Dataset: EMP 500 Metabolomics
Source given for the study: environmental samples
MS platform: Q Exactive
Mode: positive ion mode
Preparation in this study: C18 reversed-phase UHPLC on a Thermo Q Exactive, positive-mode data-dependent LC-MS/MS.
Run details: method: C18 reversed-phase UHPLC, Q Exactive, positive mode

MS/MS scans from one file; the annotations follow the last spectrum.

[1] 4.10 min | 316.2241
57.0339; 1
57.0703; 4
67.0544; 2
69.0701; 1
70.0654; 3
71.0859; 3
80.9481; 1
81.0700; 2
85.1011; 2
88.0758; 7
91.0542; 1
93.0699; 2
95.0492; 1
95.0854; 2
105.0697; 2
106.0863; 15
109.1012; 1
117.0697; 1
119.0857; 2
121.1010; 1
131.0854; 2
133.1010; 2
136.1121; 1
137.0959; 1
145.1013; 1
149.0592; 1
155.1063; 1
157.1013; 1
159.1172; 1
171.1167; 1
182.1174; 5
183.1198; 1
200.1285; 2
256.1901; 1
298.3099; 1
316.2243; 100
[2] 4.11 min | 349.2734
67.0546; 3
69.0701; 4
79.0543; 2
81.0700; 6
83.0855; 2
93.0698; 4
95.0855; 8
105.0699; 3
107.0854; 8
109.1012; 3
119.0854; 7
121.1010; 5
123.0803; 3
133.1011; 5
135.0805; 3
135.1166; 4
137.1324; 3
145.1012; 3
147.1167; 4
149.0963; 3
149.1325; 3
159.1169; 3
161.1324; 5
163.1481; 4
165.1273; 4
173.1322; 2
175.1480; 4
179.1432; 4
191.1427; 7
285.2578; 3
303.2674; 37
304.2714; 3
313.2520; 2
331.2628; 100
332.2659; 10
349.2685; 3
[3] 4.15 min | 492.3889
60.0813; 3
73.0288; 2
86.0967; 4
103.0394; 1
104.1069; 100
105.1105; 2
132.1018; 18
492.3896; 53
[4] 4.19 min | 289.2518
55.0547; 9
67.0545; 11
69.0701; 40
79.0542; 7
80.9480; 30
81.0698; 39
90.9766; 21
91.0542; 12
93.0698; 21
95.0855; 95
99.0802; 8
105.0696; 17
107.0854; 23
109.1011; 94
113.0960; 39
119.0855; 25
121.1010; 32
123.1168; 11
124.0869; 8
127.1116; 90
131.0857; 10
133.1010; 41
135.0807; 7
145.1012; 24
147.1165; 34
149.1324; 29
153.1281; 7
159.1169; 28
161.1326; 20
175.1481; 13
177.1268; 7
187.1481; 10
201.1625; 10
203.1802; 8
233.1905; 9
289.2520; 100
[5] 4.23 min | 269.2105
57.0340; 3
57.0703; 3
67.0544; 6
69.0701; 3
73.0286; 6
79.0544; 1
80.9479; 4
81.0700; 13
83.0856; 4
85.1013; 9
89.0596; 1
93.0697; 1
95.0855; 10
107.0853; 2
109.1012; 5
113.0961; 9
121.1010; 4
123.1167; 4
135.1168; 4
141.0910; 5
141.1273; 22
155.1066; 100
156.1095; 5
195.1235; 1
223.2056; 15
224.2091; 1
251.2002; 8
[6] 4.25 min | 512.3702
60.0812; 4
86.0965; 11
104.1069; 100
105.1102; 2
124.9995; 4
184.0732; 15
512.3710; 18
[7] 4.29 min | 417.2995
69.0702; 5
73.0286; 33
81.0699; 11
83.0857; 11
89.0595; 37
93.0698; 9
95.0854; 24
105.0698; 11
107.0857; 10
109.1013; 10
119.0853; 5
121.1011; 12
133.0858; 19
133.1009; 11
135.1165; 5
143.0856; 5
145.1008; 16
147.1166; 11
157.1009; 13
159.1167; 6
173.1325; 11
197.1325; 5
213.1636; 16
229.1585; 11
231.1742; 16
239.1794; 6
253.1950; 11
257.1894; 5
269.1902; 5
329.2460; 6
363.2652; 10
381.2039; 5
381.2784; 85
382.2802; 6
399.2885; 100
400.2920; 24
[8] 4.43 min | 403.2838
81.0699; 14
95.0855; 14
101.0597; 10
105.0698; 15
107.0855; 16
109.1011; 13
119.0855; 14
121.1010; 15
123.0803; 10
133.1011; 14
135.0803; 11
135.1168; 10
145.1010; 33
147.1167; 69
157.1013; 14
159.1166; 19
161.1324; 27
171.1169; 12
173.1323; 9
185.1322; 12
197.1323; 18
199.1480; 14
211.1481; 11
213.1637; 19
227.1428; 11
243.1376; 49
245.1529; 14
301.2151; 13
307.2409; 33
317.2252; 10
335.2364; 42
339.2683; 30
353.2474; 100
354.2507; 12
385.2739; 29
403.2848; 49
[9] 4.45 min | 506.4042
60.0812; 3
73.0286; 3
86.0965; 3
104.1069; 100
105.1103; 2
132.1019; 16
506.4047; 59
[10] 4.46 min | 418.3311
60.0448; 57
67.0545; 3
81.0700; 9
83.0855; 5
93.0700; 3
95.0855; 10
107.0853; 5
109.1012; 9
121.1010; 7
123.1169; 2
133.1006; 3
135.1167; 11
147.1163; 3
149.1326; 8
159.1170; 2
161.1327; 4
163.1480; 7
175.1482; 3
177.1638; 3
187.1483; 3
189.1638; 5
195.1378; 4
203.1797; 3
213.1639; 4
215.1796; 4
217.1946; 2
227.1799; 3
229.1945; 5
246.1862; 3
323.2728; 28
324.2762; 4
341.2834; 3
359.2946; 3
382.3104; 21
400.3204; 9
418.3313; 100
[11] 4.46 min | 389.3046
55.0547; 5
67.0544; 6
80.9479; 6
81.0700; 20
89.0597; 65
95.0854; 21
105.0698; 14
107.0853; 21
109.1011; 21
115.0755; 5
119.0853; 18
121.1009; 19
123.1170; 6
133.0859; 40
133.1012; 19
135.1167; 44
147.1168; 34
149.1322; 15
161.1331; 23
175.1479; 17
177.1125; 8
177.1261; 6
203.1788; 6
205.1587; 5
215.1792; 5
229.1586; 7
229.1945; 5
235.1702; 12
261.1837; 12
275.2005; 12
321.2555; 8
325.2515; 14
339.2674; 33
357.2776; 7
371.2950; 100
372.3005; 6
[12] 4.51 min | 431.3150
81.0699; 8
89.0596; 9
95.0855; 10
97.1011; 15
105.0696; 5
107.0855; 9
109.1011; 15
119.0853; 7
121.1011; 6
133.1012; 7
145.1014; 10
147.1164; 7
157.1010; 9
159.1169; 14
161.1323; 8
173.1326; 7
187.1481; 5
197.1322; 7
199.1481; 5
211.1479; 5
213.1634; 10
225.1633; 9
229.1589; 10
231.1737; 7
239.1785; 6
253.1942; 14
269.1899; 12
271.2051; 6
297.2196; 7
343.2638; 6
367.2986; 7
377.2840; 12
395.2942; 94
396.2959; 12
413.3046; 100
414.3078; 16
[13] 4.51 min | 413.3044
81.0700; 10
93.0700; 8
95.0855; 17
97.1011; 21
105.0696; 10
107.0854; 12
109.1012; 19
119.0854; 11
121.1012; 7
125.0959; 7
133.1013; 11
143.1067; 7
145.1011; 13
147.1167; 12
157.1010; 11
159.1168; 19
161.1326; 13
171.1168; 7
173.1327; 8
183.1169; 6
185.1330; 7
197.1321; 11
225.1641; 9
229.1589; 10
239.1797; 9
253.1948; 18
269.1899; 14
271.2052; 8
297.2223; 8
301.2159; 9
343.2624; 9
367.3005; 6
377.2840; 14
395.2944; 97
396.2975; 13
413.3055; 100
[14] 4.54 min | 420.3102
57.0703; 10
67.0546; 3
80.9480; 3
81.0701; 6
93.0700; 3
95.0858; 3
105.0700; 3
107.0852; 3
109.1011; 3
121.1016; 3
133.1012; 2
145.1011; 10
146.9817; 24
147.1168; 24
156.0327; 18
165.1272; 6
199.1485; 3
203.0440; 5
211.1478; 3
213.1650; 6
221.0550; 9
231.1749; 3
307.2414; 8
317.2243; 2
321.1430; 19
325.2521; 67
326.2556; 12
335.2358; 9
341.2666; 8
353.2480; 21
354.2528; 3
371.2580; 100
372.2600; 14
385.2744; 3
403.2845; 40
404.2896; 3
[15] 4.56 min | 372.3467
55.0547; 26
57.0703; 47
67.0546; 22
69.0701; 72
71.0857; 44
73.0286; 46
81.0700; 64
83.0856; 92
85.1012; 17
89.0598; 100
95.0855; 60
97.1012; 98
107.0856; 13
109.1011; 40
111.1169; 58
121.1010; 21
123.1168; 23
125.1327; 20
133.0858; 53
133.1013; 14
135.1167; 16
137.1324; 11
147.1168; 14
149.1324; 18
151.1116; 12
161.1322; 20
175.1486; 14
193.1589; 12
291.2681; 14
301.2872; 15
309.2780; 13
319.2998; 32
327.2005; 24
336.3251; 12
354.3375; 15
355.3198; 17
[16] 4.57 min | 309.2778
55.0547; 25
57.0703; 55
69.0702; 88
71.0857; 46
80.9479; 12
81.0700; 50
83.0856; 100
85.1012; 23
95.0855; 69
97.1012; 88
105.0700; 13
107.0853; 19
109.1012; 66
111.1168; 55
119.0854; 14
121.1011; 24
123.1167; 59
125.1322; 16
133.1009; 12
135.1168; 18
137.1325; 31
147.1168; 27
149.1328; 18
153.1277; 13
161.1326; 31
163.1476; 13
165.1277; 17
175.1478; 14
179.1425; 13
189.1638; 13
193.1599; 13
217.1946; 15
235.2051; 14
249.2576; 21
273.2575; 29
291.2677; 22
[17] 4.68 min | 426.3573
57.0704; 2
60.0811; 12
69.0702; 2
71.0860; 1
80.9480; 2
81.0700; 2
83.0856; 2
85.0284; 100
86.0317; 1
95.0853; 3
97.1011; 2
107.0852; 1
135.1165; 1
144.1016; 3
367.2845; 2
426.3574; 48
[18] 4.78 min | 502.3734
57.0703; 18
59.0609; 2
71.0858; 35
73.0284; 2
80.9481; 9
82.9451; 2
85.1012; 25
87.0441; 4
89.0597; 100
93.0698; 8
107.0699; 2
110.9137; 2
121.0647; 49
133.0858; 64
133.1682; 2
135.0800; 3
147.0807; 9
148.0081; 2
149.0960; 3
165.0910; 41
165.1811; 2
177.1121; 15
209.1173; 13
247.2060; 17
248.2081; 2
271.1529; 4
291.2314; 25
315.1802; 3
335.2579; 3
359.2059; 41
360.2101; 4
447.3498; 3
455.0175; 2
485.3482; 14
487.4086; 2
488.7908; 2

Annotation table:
1 (316.2241): The ion is C18H31NNaO2+. This ion alone may not settle the call.
Assigned peaks: 316.2243: C18H31NNaO2+ (precursor); 182.1174: C10H16NO2+; 171.1167: C13H15+; 159.1172: C12H15+; 157.1013: C12H13+; 155.1063: C9H15O2+; 149.0592: C9H9O2+; 145.1013: C11H13+; 136.1121: C9H14N+; 133.1010: C10H13+; 131.0854: C10H11+; 121.1010: C9H13+; 119.0857: C9H11+; 117.0697: C9H9+; 109.1012: C8H13+; 106.0863: C4H12NO2+; 105.0697: C8H9+; 95.0854: C7H11+; 95.0492: C6H7O+; 93.0699: C7H9+; 88.0758: C4H10NO+; 85.1011: C6H13+; 81.0700: C6H9+; 71.0859: C5H11+; 70.0654: C4H8N+; 69.0701: C5H9+; 67.0544: C5H7+; 57.0703: C4H9+; 57.0339: C3H5O+
2 (349.2734): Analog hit: FA 18:2;O3 | [M+H-2H2O]+ | delta +56.0626 | +C4H8. Ion formula C22H37O3+. The link is tentative.
Assigned peaks: 331.2628: C22H35O2+ (H2O lost); 313.2520: C22H33O+ (2 H2O lost); 303.2674: C21H35O+ (CH2O2 lost); 285.2578: C21H33+ (CH2O2 + H2O lost); 191.1427: C13H19O+; 179.1432: C12H19O+; 175.1480: C13H19+; 173.1322: C13H17+; 165.1273: C11H17O+; 163.1481: C12H19+; 161.1324: C12H17+; 159.1169: C12H15+; 149.1325: C11H17+; 149.0963: C10H13O+; 147.1167: C11H15+; 145.1012: C11H13+; 137.1324: C10H17+; 135.1166: C10H15+; 135.0805: C9H11O+; 133.1011: C10H13+; 123.0803: C8H11O+; 121.1010: C9H13+; 119.0854: C9H11+; 109.1012: C8H13+; 107.0854: C8H11+; 105.0699: C8H9+; 95.0855: C7H11+; 93.0698: C7H9+; 83.0855: C6H11+; 81.0700: C6H9+; 79.0543: C6H7+; 69.0701: C5H9+; 67.0546: C5H7+
3 (492.3889): The ion is best explained as C26H54NO7+.
4 (289.2518): The ion is C20H33O+.
Assigned peaks: 289.2520: C20H33O+ (precursor); 233.1905: C16H25O+ (C4H8 lost); 203.1802: C15H23+ (C5H10O lost); 187.1481: C14H19+; 177.1268: C12H17O+; 175.1481: C13H19+; 161.1326: C12H17+; 159.1169: C12H15+; 153.1281: C10H17O+; 149.1324: C11H17+; 147.1165: C11H15+; 145.1012: C11H13+; 135.0807: C9H11O+; 133.1010: C10H13+; 131.0857: C10H11+; 127.1116: C8H15O+; 123.1168: C9H15+; 121.1010: C9H13+; 119.0855: C9H11+; 113.0960: C7H13O+; 109.1011: C8H13+; 107.0854: C8H11+; 105.0696: C8H9+; 99.0802: C6H11O+; 95.0855: C7H11+; 93.0698: C7H9+; 91.0542: C7H7+; 81.0698: C6H9+; 79.0542: C6H7+; 69.0701: C5H9+; 67.0545: C5H7+; 55.0547: C4H7+
5 (269.2105): The ion is C16H29O3+.
Assigned peaks: 251.2002: C16H27O2+ (H2O lost); 223.2056: C15H27O+ (CH2O2 lost); 155.1066: C9H15O2+; 141.1273: C9H17O+; 141.0910: C8H13O2+; 135.1168: C10H15+; 123.1167: C9H15+; 121.1010: C9H13+; 113.0961: C7H13O+; 109.1012: C8H13+; 95.0855: C7H11+; 85.1013: C6H13+; 83.0856: C6H11+; 81.0700: C6H9+; 73.0286: C3H5O2+; 67.0544: C5H7+
6 (512.3702): The ion is C25H55NO7P+. (p = 0.99).
Assigned peaks: 512.3710: C25H55NO7P+ (precursor); 184.0732: C5H15NO4P+; 124.9995: C2H6O4P+; 104.1069: C5H14NO+; 86.0965: C5H12N+
7 (417.2995): The ion is C26H41O4+. (p = 0.98).
Assigned peaks: 399.2885: C26H39O3+ (H2O lost); 381.2784: C26H37O2+ (2 H2O lost); 329.2460: C22H33O2+ (C4H8O2 lost); 269.1902: C19H25O+; 257.1894: C18H25O+; 253.1950: C19H25+; 239.1794: C18H23+; 231.1742: C16H23O+; 229.1585: C16H21O+; 213.1636: C16H21+; 197.1325: C15H17+; 173.1325: C13H17+; 159.1167: C12H15+; 157.1009: C12H13+; 147.1166: C11H15+; 145.1008: C11H13+; 143.0856: C11H11+; 135.1165: C10H15+; 133.1009: C10H13+; 121.1011: C9H13+; 119.0853: C9H11+; 109.1013: C8H13+; 107.0857: C8H11+; 105.0698: C8H9+; 95.0854: C7H11+; 93.0698: C7H9+; 83.0857: C6H11+; 81.0699: C6H9+; 73.0286: C3H5O2+; 69.0702: C5H9+
8 (403.2838): Level 3: related to the [M+H-H2O]+ ion of 3-alpha-7-beta-12-keto, CC(CCC(=O)O)C1CCC2C3C(O)CC4CC(O)CCC4(C)C3CC(=O)C12C, with +CH2 (+14.0157 Da). Ion formula C25H39O4+. Suggests one more CH2 (methylated form or homolog). The formula is firmer than the structure.
Assigned peaks: 403.2848: C25H39O4+ (precursor); 385.2739: C25H37O3+ (H2O lost); 353.2474: C24H33O2+ (CH6O2 lost); 339.2683: C24H35O+ (CH2O2 + H2O lost); 335.2364: C24H31O+ (CH8O3 lost); 317.2252: C24H29+ (CH10O4 lost); 307.2409: C23H31+ (C2H8O4 lost); 245.1529: C16H21O2+; 243.1376: C16H19O2+; 227.1428: C16H19O+; 213.1637: C16H21+; 211.1481: C16H19+; 199.1480: C15H19+; 197.1323: C15H17+; 185.1322: C14H17+; 173.1323: C13H17+; 171.1169: C13H15+; 161.1324: C12H17+; 159.1166: C12H15+; 157.1013: C12H13+; 147.1167: C11H15+; 145.1010: C11H13+; 135.1168: C10H15+; 133.1011: C10H13+; 121.1010: C9H13+; 119.0855: C9H11+; 107.0855: C8H11+; 105.0698: C8H9+
9 (506.4042): The ion is best explained as C27H56NO7+.
10 (418.3311): Level 3: related to the [M+H]+ ion of Lithocholyl Ethanolamine, CC(CCC(=O)NCCO)C1CCC2C3CCC4CC(O)CCC4(C)C3CCC12C, with -H2 (-2.0157 Da). Ion C26H44NO3+, neutral C26H43NO3. Suggests two fewer hydrogens (one more ring or double bond). The scaffold is a hypothesis.
Assigned peaks: 418.3313: C26H44NO3+ (precursor); 400.3204: C26H42NO2+ (H2O lost); 341.2834: C24H37O+ (C2H7NO2 lost); 323.2728: C24H35+ (C2H9NO3 lost); 229.1945: C17H25+; 227.1799: C17H23+; 217.1946: C16H25+; 215.1796: C16H23+; 213.1639: C16H21+; 203.1797: C15H23+; 189.1638: C14H21+; 187.1483: C14H19+; 177.1638: C13H21+; 175.1482: C13H19+; 163.1480: C12H19+; 161.1327: C12H17+; 159.1170: C12H15+; 149.1326: C11H17+; 147.1163: C11H15+; 135.1167: C10H15+; 133.1006: C10H13+; 123.1169: C9H15+; 121.1010: C9H13+; 109.1012: C8H13+; 107.0853: C8H11+; 95.0855: C7H11+; 93.0700: C7H9+; 83.0855: C6H11+; 81.0700: C6H9+; 67.0545: C5H7+; 60.0448: C2H6NO+
11 (389.3046): The ion is C25H41O3+.
Assigned peaks: 371.2950: C25H39O2+ (H2O lost); 357.2776: C24H37O2+ (CH4O lost); 339.2674: C24H35O+ (CH6O2 lost); 325.2515: C23H33O+ (C2H8O2 lost); 275.2005: C18H27O2+; 261.1837: C17H25O2+; 235.1702: C15H23O2+; 229.1945: C17H25+; 229.1586: C16H21O+; 215.1792: C16H23+; 205.1587: C14H21O+; 203.1788: C15H23+; 175.1479: C13H19+; 161.1331: C12H17+; 149.1322: C11H17+; 147.1168: C11H15+; 135.1167: C10H15+; 133.1012: C10H13+; 123.1170: C9H15+; 121.1009: C9H13+; 119.0853: C9H11+; 115.0755: C6H11O2+; 109.1011: C8H13+; 107.0853: C8H11+; 105.0698: C8H9+; 95.0854: C7H11+; 81.0700: C6H9+; 67.0544: C5H7+; 55.0547: C4H7+
Chance of each structure for C25H42O4 [M+H-H2O]+: Methyl Deoxycholate, COC(=O)CCC(C)C1CCC2C3CCC4CC(O)CCC4(C)C3CC(O)C12C 0.23; COC1CCC2(C)C(CCC3C2CC(O)C2(C)C(C(C)CCC(=O)O)CCC32)C1 0.03; not listed 0.74
12 (431.3150): The ion is C27H43O4+. (p = 0.98).
Assigned peaks: 413.3046: C27H41O3+ (H2O lost); 395.2942: C27H39O2+ (2 H2O lost); 377.2840: C27H37O+ (3 H2O lost); 367.2986: C26H39O+ (CH2O2 + H2O lost); 343.2638: C23H35O2+ (C4H8O2 lost); 271.2051: C19H27O+; 269.1899: C19H25O+; 253.1942: C19H25+; 239.1785: C18H23+; 231.1737: C16H23O+; 229.1589: C16H21O+; 225.1633: C17H21+; 213.1634: C16H21+; 211.1479: C16H19+; 199.1481: C15H19+; 197.1322: C15H17+; 187.1481: C14H19+; 173.1326: C13H17+; 161.1323: C12H17+; 159.1169: C12H15+; 157.1010: C12H13+; 147.1164: C11H15+; 145.1014: C11H13+; 133.1012: C10H13+; 121.1011: C9H13+; 119.0853: C9H11+; 109.1011: C8H13+; 107.0855: C8H11+; 105.0696: C8H9+; 97.1011: C7H13+; 95.0855: C7H11+; 81.0699: C6H9+
13 (413.3044): The ion is C27H41O3+.
Assigned peaks: 413.3055: C27H41O3+ (precursor); 395.2944: C27H39O2+ (H2O lost); 377.2840: C27H37O+ (2 H2O lost); 367.3005: C26H39O+ (CH2O2 lost); 343.2624: C23H35O2+ (C4H6O lost); 301.2159: C20H29O2+; 297.2223: C21H29O+; 271.2052: C19H27O+; 269.1899: C19H25O+; 253.1948: C19H25+; 239.1797: C18H23+; 229.1589: C16H21O+; 225.1641: C17H21+; 197.1321: C15H17+; 185.1330: C14H17+; 183.1169: C14H15+; 173.1327: C13H17+; 171.1168: C13H15+; 161.1326: C12H17+; 159.1168: C12H15+; 157.1010: C12H13+; 147.1167: C11H15+; 145.1011: C11H13+; 143.1067: C8H15O2+; 133.1013: C10H13+; 125.0959: C8H13O+; 121.1012: C9H13+; 119.0854: C9H11+; 109.1012: C8H13+; 107.0854: C8H11+; 105.0696: C8H9+; 97.1011: C7H13+; 95.0855: C7H11+; 93.0700: C7H9+; 81.0700: C6H9+
14 (420.3102): C25H42NO4+; most likely C25H38O4 as [M+NH4]+. No structure assigned. Class: Steroids and steroid derivatives.
Assigned peaks: 403.2845: C25H39O4+ (NH3 lost); 371.2580: C24H35O3+ (CH7NO lost); 353.2480: C24H33O2+ (CH9NO2 lost); 335.2358: C24H31O+ (CH11NO3 lost); 325.2521: C23H33O+ (C2H9NO3 lost); 307.2414: C23H31+; 165.1272: C11H17O+; 147.1168: C11H15+; 145.1011: C11H13+; 81.0701: C6H9+; 57.0703: C4H9+
Chance of each structure for C25H38O4 [M+NH4]+: COC(=O)CCC(C)C1CCC2C3CCC4CC(=O)CCC4(C)C3CC(=O)C12C 0.32; COC(=O)CCC(C)C1CCC2C3CCC4CC5CCC4(C)C3(O5)C(=O)CC12C 0.05; COC(=O)CCC(C)C1CCC2C3C(=O)CC4CCCCC4(C)C3CC(=O)C12C 0.04; COC(=O)CCC(C)C1CCC2C3C(=O)CC4CCCCC4(C)C3C(=O)CC12C 0.03; 5beta-Cholanic acid 3,7-dione methyl ester, COC(=O)CCC(C)C1CCC2C3C(=O)CC4CC(=O)CCC4(C)C3CCC12C 0.03; not listed 0.53
15 (372.3467): The ion is C22H46NO3+. (p = 0.99).
Assigned peaks: 355.3198: C22H43O3+ (NH3 lost); 354.3375: C22H44NO2+ (H2O lost); 336.3251: C22H42NO+ (2 H2O lost); 319.2998: C22H39O+ (2 H2O + NH3 lost); 309.2780: C20H37O2+ (C2H9NO lost); 291.2681: C20H35O+ (C2H11NO2 lost); 193.1589: C13H21O+; 175.1486: C13H19+; 161.1322: C12H17+; 151.1116: C10H15O+; 149.1324: C11H17+; 147.1168: C11H15+; 137.1324: C10H17+; 135.1167: C10H15+; 133.1013: C10H13+; 125.1327: C9H17+; 123.1168: C9H15+; 121.1010: C9H13+; 111.1169: C8H15+; 109.1011: C8H13+; 107.0856: C8H11+; 97.1012: C7H13+; 95.0855: C7H11+; 85.1012: C6H13+; 83.0856: C6H11+; 81.0700: C6H9+; 73.0286: C3H5O2+; 71.0857: C5H11+; 69.0701: C5H9+; 67.0546: C5H7+; 57.0703: C4H9+; 55.0547: C4H7+
16 (309.2778): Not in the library, but it fragments like FA 18:2 offset by +28.0313 = +C2H4. Likely C20H36O2, observed as [M+H]+. Suggests C2H4 more (chain two carbons longer, or two methyls). The formula is firmer than the structure.
Assigned peaks: 291.2677: C20H35O+ (H2O lost); 273.2575: C20H33+ (2 H2O lost); 249.2576: C18H33+ (C2H4O2 lost); 179.1425: C12H19O+; 165.1277: C11H17O+; 163.1476: C12H19+; 161.1326: C12H17+; 153.1277: C10H17O+; 149.1328: C11H17+; 147.1168: C11H15+; 137.1325: C10H17+; 135.1168: C10H15+; 133.1009: C10H13+; 125.1322: C9H17+; 123.1167: C9H15+; 121.1011: C9H13+; 119.0854: C9H11+; 111.1168: C8H15+; 109.1012: C8H13+; 107.0853: C8H11+; 105.0700: C8H9+; 97.1012: C7H13+; 95.0855: C7H11+; 85.1012: C6H13+; 83.0856: C6H11+; 81.0700: C6H9+; 71.0857: C5H11+; 69.0702: C5H9+; 57.0703: C4H9+
17 (426.3573): The ion is C25H48NO4+.
Assigned peaks: 426.3574: C25H48NO4+ (precursor); 85.0284: C4H5O2+; 60.0811: C3H10N+
18 (502.3734): The ion is C27H52NO7+. (p = 1.00).
Assigned peaks: 485.3482: C27H49O7+ (NH3 lost); 359.2059: C18H31O7+; 247.2060: C17H27O+; 209.1173: C12H17O3+; 165.0910: C10H13O2+; 147.0807: C10H11O+; 121.0647: C8H9O+; 93.0698: C7H9+; 87.0441: C4H7O2+; 85.1012: C6H13+; 71.0858: C5H11+; 57.0703: C4H9+
